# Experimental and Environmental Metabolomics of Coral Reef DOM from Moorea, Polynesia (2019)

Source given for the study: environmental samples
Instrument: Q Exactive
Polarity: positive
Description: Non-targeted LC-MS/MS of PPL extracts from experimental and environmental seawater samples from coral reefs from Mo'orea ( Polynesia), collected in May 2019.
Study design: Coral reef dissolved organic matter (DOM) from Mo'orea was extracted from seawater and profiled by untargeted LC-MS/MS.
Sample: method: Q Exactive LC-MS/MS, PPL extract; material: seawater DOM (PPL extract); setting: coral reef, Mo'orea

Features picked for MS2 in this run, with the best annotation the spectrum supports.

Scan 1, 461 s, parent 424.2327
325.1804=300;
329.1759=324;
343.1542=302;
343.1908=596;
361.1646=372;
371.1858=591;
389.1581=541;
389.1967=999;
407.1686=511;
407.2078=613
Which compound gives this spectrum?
Ion C22H34NO7+, likely [M+NH4]+ of C22H30O7; structure open. Confidence 0.97.
Assigned peaks: m/z 407.2078 C22H31O7+; m/z 389.1967 C22H29O6+; m/z 371.1858 C22H27O5+; m/z 361.1646 C20H25O6+; m/z 343.1908 C21H27O4+; m/z 343.1542 C20H23O5+; m/z 329.1759 C20H25O4+; m/z 325.1804 C21H25O3+

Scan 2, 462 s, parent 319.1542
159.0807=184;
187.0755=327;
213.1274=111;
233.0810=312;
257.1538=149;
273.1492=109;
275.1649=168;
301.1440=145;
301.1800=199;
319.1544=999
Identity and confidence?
Composition C18H23O5+; not identified further. Confidence 1.00.
Assigned peaks: m/z 319.1544 C18H23O5+ (precursor); m/z 301.1440 C18H21O4+; m/z 275.1649 C17H23O3+; m/z 273.1492 C17H21O3+; m/z 257.1538 C17H21O2+; m/z 233.0810 C13H13O4+; m/z 213.1274 C15H17O+; m/z 187.0755 C12H11O2+; m/z 159.0807 C11H11O+

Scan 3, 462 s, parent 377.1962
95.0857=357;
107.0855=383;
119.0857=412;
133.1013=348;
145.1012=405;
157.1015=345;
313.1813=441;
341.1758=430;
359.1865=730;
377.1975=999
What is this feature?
Ion C21H29O6+, likely [M+H]+ of C21H28O6; structure open. Likely class: Prenol lipids. Confidence 0.90.
Assigned peaks: m/z 377.1975 C21H29O6+ (precursor); m/z 359.1865 C21H27O5+; m/z 341.1758 C21H25O4+; m/z 157.1015 C12H13+; m/z 145.1012 C11H13+; m/z 133.1013 C10H13+; m/z 119.0857 C9H11+; m/z 107.0855 C8H11+; m/z 95.0857 C7H11+

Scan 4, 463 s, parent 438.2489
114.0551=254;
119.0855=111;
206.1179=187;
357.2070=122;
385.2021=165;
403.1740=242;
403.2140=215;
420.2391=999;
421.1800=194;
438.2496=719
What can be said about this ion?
Composition C23H36NO7+; not identified further. Confidence 0.96.
Assigned peaks: m/z 438.2496 C23H36NO7+ (precursor); m/z 420.2391 C23H34NO6+; m/z 385.2021 C23H29O5+; m/z 357.2070 C22H29O4+; m/z 206.1179 C12H16NO2+; m/z 119.0855 C9H11+

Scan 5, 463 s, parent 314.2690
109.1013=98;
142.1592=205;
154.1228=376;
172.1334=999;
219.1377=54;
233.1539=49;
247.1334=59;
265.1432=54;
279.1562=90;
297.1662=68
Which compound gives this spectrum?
Composition C18H36NO3+; not identified further. Confidence 0.99.
Assigned peaks: m/z 172.1334 C9H18NO2+; m/z 154.1228 C9H16NO+; m/z 142.1592 C9H20N+; m/z 109.1013 C8H13+
